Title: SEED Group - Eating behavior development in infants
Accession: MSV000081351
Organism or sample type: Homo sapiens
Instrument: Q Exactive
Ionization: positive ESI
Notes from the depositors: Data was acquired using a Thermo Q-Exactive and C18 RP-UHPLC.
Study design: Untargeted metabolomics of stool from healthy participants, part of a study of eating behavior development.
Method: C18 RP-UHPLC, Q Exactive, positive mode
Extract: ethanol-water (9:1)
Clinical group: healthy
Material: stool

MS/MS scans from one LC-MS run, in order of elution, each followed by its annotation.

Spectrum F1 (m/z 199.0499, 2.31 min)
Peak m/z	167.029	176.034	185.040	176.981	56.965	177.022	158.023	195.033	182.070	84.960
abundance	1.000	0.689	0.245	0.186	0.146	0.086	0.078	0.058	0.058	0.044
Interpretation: No annotation.

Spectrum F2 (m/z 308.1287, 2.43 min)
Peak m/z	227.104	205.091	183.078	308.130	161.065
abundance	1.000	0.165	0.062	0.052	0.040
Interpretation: No annotation.

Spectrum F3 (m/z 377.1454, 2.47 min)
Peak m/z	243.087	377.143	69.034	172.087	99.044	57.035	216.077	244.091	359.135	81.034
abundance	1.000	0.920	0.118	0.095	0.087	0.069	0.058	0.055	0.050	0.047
ann	C12H11N4O2+	C17H21N4O6+ (precursor)	C4H5O+	C10H10N3+	C5H7O2+	-	C11H10N3O2+	-	C17H19N4O5+ loss of H2O	C5H5O+
Interpretation: Riboflavin, C17H20N4O6, [M+H]+, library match (level 2). SMILES Cc1cc2nc3c(O)nc(=O)nc-3n(CC(O)C(O)C(O)CO)c2cc1C

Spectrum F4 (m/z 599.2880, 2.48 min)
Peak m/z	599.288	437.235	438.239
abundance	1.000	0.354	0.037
ann	C24H48NaO15+ (precursor)	C18H38NaO10+	-
Interpretation: Ion C24H48NaO15+, likely [M+Na]+ of C24H48O15; structure open. Another ion of the same compound would help confirm this.

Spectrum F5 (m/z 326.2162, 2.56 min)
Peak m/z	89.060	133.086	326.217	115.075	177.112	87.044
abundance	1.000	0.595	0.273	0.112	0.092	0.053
ann	C4H9O2+	-	C14H32NO7+ (precursor)	C6H11O2+	C8H17O4+	C4H7O2+
Interpretation: Ion C14H32NO7+, likely [M+NH4]+ of C14H28O7; structure open.
Chance of each structure: 21-Crown-7, C1COCCOCCOCCOCCOCCOCCO1 as [M+NH4]+ (45%); C=COCCOCCOCCOCCOCCOCCO as [M+NH4]+ (12%); 2-methyl-1,3,6,9,12,15,18-heptaoxacycloicosane, CC1OCCOCCOCCOCCOCCOCCO1 as [M+NH4]+ (7%); NCCOCCOCCOCCOCCOCCOCCO as [M+H]+ (3%); other (33%)

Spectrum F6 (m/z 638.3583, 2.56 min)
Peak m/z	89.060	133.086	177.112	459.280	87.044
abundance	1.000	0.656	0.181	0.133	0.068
ann	C4H9O2+	-	C8H17O4+	C20H43O11+	C4H7O2+
Interpretation: Ion C26H56NO16+, likely [M+NH4]+ of C26H52O16; structure open. Likely class: Organooxygen compounds.
Chance of each structure for C26H52O16 [M+NH4]+: OCCOCCOCCOCCOCCOCCOCCOCCOCCOCCOC1OC(CO)C(O)C(O)C1O (in silico) (18%); OCCOCCOCCOCCOCCOCCOCCOCCOCCOCCOCC1OC(O)C(O)C(O)C1O (4%); other (78%)

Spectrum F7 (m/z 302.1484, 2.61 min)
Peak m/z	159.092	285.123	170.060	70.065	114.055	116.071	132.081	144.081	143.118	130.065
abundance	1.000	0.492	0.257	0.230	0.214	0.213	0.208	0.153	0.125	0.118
ann	C10H11N2+	C16H17N2O3+ loss of NH3	C11H8NO+	-	-	-	C9H10N+	C10H10N+	-	-
Interpretation: [M+H]+ of C16H19N3O3. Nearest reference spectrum trp-pro, NC(Cc1c[nH]c2ccccc12)C(=O)N1CCCC1C(=O)O; the fit is partial, so an isomer is as likely.

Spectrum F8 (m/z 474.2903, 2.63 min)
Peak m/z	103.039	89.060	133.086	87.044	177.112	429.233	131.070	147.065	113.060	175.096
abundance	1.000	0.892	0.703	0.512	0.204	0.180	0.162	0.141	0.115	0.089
ann	C4H7O3+	C4H9O2+	-	C4H7O2+	C8H17O4+	C18H37O11+ loss of C2H7N	C6H11O3+	C6H11O4+	C6H9O2+	C8H15O4+
Interpretation: Ion C20H44NO11+, likely [M+NH4]+ of C20H40O11; structure open.
Chance of each structure for C20H40O11 [M+NH4]+: CCOC(=O)COCCOCCOCCOCCOCCOCCOCCOCCO (in silico) (19%); other (81%)

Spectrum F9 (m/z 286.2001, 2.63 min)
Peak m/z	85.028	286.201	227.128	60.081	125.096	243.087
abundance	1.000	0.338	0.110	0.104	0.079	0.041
ann	C4H5O2+	C15H28NO4+ (precursor)	C12H19O4+ loss of C3H9N	C3H10N+	C8H13O+	-
Interpretation: Composition C15H28NO4+; not identified further. Likely class: Fatty Acyls.

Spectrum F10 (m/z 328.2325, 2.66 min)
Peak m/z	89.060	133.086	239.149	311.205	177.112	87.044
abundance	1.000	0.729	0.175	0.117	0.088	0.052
ann	C4H9O2+	-	C10H23O6+ loss of C4H11NO	C14H31O7+ loss of NH3	C8H17O4+	C4H7O2+
Interpretation: Ion C14H34NO7+, likely [M+NH4]+ of C14H30O7; structure open. Likely class: Organooxygen compounds.
Chance of each structure for C14H30O7 [M+NH4]+: CCOCCOCCOCCOCCOCCOCCO (48%); CCC(O)COCCOCCOCCOCCOCCO (3%); other (49%)

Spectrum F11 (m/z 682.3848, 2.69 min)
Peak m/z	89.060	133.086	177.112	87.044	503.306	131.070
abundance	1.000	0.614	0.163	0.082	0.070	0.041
ann	C4H9O2+	-	C8H17O4+	C4H7O2+	C22H47O12+	C6H11O3+
Interpretation: Ion C28H60NO17+, likely [M+NH4]+ of C28H56O17; structure open. Likely class: Organooxygen compounds.
Chance of each structure for C28H56O17 [M+NH4]+: OCCOCCOCCOCCOCCOCCOCCOCCOCCOCCOCCOC1OC(CO)C(O)C(O)C1O (in silico) (16%); other (84%)

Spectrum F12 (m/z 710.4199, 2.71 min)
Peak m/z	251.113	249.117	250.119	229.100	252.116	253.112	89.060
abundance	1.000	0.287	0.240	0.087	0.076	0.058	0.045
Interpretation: Unassigned.

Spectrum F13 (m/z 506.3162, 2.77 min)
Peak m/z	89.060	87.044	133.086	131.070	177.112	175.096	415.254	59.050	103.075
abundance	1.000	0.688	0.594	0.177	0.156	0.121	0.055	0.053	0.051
ann	C4H9O2+	C4H7O2+	-	C6H11O3+	C8H17O4+	C8H15O4+	C18H39O10+ loss of C3H9NO2	C3H7O+	C5H11O2+
Interpretation: Ion C21H48NO12+, likely [M+NH4]+ of C21H44O12; structure open.

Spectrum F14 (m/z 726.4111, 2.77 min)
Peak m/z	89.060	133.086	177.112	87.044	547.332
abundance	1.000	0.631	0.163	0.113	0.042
ann	C4H9O2+	-	C8H17O4+	C4H7O2+	C24H51O13+
Interpretation: Ion C30H64NO18+, likely [M+NH4]+ of C30H60O18; structure open. Likely class: Organooxygen compounds.
Chance of each structure for C30H60O18 [M+NH4]+: OCCOCCOCCOCCOCCOCCOCCOCCOCCOCCOCCOCCOC1OC(CO)C(O)C(O)C1O (in silico) (18%); other (82%)

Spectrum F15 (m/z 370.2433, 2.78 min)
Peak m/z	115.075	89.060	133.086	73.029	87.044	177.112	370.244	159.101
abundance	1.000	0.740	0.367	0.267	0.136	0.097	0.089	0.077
ann	C6H11O2+	C4H9O2+	-	C3H5O2+	C4H7O2+	C8H17O4+	C16H36NO8+ (precursor)	C8H15O3+
Interpretation: Ion C16H36NO8+, likely [M+NH4]+ of C16H32O8; structure open.

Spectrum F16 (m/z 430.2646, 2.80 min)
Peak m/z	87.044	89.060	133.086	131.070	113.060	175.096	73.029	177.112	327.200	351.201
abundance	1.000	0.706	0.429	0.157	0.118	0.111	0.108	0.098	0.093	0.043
ann	C4H7O2+	C4H9O2+	-	C6H11O3+	C6H9O2+	C8H15O4+	C3H5O2+	C8H17O4+	C14H31O8+	C16H31O8+ loss of C2H9NO2
Interpretation: Ion C18H40NO10+, likely [M+NH4]+ of C18H36O10; structure open. Likely class: Organooxygen compounds.
Chance of each structure for C18H36O10 [M+NH4]+: COC(=O)CCOCCOCCOCCOCCOCCOCCOCCO (10%); O=C(O)CCCOCCOCCOCCOCCOCCOCCOCCO (in silico) (6%); CC(=O)C(O)COCCOCCOCCOCCOCCOCCOCCO (in silico) (3%); other (81%)

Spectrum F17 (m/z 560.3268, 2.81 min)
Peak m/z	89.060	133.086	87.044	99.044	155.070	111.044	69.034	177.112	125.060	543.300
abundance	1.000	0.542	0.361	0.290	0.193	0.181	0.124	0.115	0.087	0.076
ann	C4H9O2+	-	C4H7O2+	C5H7O2+	C8H11O3+	C6H7O2+	C4H5O+	C8H17O4+	C7H9O2+	C24H47O13+ loss of NH3
Interpretation: Ion C24H50NO13+, likely [M+NH4]+ of C24H46O13; structure open.

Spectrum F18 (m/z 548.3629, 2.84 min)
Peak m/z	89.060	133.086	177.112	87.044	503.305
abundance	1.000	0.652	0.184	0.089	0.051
ann	C4H9O2+	-	C8H17O4+	C4H7O2+	C22H47O12+ loss of C2H7N
Interpretation: Ion C24H54NO12+, likely [M+NH4]+ of C24H50O12; structure open.
Chance of each structure for C24H50O12 [M+NH4]+: CCOCCOCCOCCOCCOCCOCCOCCOCCOCCOCCOCCO (in silico) (13%); other (87%)

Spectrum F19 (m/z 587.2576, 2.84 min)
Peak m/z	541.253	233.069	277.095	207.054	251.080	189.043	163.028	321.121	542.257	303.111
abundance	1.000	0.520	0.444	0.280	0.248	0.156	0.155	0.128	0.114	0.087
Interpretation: Unknown.

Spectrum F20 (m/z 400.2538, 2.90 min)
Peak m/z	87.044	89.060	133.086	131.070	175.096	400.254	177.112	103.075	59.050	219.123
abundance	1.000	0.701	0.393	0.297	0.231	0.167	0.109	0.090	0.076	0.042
ann	C4H7O2+	C4H9O2+	-	C6H11O3+	C8H15O4+	C17H38NO9+ (precursor)	C8H17O4+	C5H11O2+	C3H7O+	C10H19O5+
Interpretation: Ion C17H38NO9+, likely [M+NH4]+ of C17H34O9; structure open.
Chance of each structure for C17H34O9 [M+NH4]+: COCCOCCOCCOCCOCCOCCOCCC(=O)OC (30%); other (70%)

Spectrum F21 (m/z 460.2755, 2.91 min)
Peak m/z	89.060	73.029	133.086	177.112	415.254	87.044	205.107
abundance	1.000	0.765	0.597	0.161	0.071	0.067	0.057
ann	C4H9O2+	C3H5O2+	-	C8H17O4+	C18H39O10+ loss of CH3NO	C4H7O2+	C9H17O5+
Interpretation: Ion C19H42NO11+, likely [M+NH4]+ of C19H38O11; structure open. Likely class: Carboxylic acids and derivatives.
Chance of each structure for C19H38O11 [M+NH4]+: O=COCCOCCOCCOCCOCCOCCOCCOCCOCCO (in silico) (21%); other (79%)

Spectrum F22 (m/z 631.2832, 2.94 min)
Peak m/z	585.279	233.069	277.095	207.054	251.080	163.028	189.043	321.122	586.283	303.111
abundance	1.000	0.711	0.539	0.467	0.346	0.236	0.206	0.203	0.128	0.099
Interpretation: Not annotated.

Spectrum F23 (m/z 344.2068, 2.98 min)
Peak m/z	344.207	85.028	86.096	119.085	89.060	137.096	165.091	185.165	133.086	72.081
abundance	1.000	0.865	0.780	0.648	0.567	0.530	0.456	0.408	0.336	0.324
ann	C17H30NO6+ (precursor)	C4H5O2+	C5H12N+	C9H11+	C4H9O2+	C9H13O+	C10H13O2+	-	-	C4H10N+
Interpretation: Lipid: CAR 10:2;O2 (C17H29NO6, [M+H]+).

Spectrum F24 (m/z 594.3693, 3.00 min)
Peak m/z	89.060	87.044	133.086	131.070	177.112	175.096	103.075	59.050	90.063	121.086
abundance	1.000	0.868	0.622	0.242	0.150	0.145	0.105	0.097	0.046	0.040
ann	C4H9O2+	C4H7O2+	-	C6H11O3+	C8H17O4+	C8H15O4+	C5H11O2+	C3H7O+	-	C5H13O3+
Interpretation: Ion C25H56NO14+, likely [M+NH4]+ of C25H52O14; structure open.

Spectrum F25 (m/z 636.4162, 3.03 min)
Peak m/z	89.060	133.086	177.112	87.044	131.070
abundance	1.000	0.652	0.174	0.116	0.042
ann	C4H9O2+	-	C8H17O4+	C4H7O2+	C6H11O3+
Interpretation: Ion C28H62NO14+, likely [M+NH4]+ of C28H58O14; structure open. Likely class: Organooxygen compounds.
Chance of each structure for C28H58O14 [M+NH4]+: CCOCCOCCOCCOCCOCCOCCOCCOCCOCCOCCOCCOCCOCCO (19%); OCCOCCOCCOCCOCCOCCOCCCCOCCOCCOCCOCCOCCOCCO (in silico) (13%); other (68%)

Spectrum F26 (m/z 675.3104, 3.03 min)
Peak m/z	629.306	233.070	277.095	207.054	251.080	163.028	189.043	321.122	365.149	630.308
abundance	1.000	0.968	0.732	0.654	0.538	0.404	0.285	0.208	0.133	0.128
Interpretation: Unassigned.

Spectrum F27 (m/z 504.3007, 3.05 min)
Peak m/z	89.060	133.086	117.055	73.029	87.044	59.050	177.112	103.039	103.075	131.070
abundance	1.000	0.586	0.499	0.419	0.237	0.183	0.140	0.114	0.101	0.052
ann	C4H9O2+	-	C5H9O3+	C3H5O2+	C4H7O2+	C3H7O+	C8H17O4+	C4H7O3+	C5H11O2+	C6H11O3+
Interpretation: Ion C21H46NO12+, likely [M+NH4]+ of C21H42O12; structure open.
Chance of each structure for C21H42O12 [M+NH4]+: O=C(O)CCOCCOCCOCCOCCOCCOCCOCCOCCOCCO (14%); COC(=O)COCCOCCOCCOCCOCCOCCOCCOCCOCCO (7%); other (79%)

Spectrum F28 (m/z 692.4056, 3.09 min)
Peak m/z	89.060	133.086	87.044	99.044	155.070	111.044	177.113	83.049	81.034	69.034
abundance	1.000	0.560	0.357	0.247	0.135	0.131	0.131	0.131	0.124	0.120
ann	C4H9O2+	-	C4H7O2+	C5H7O2+	C8H11O3+	C6H7O2+	C8H17O4+	C5H7O+	C5H5O+	C4H5O+
Interpretation: Ion C30H62NO16+, likely [M+NH4]+ of C30H58O16; structure open.
Chance of each structure for C30H58O16 [M+NH4]+: OCCOCCOCCOCCOCCOCCOC1COC2C(OCCOCCOCCOCCOCCOCCO)COC12 (in silico) (13%); O=C(O)CCCCC(=O)OCCOCCOCCOCCOCCOCCOCCOCCOCCOCCOCCOCCO (5%); O=C(CCCCC(=O)OCCOCCOCCOCCOCCOCCO)OCCOCCOCCOCCOCCOCCO (in silico) (3%); other (79%)

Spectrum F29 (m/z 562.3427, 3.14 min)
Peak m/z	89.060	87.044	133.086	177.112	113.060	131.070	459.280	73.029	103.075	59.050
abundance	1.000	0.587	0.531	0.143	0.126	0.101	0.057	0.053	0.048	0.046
ann	C4H9O2+	C4H7O2+	-	C8H17O4+	C6H9O2+	C6H11O3+	C20H43O11+	C3H5O2+	C5H11O2+	C3H7O+
Interpretation: Ion C24H52NO13+, likely [M+NH4]+ of C24H48O13; structure open.
Chance of each structure for C24H48O13 [M+NH4]+: COC(=O)CCOCCOCCOCCOCCOCCOCCOCCOCCOCCOCCO (40%); O=C(O)CCCOCCOCCOCCOCCOCCOCCOCCOCCOCCOCCO (in silico) (4%); other (56%)

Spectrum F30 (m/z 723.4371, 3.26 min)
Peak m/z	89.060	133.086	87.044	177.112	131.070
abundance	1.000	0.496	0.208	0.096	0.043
ann	C4H9O2+	-	C4H7O2+	C8H17O4+	C6H11O3+
Interpretation: Best structure, with high confidence: HO-PEG16-OH, OCCOCCOCCOCCOCCOCCOCCOCCOCCOCCOCCOCCOCCOCCOCCOCCO (C32H66O17, [M+H]+). Likely class: Organooxygen compounds.
Chance of each structure for C32H66O17 [M+H]+: HO-PEG16-OH, OCCOCCOCCOCCOCCOCCOCCOCCOCCOCCOCCOCCOCCOCCOCCOCCO (95%); other (5%)
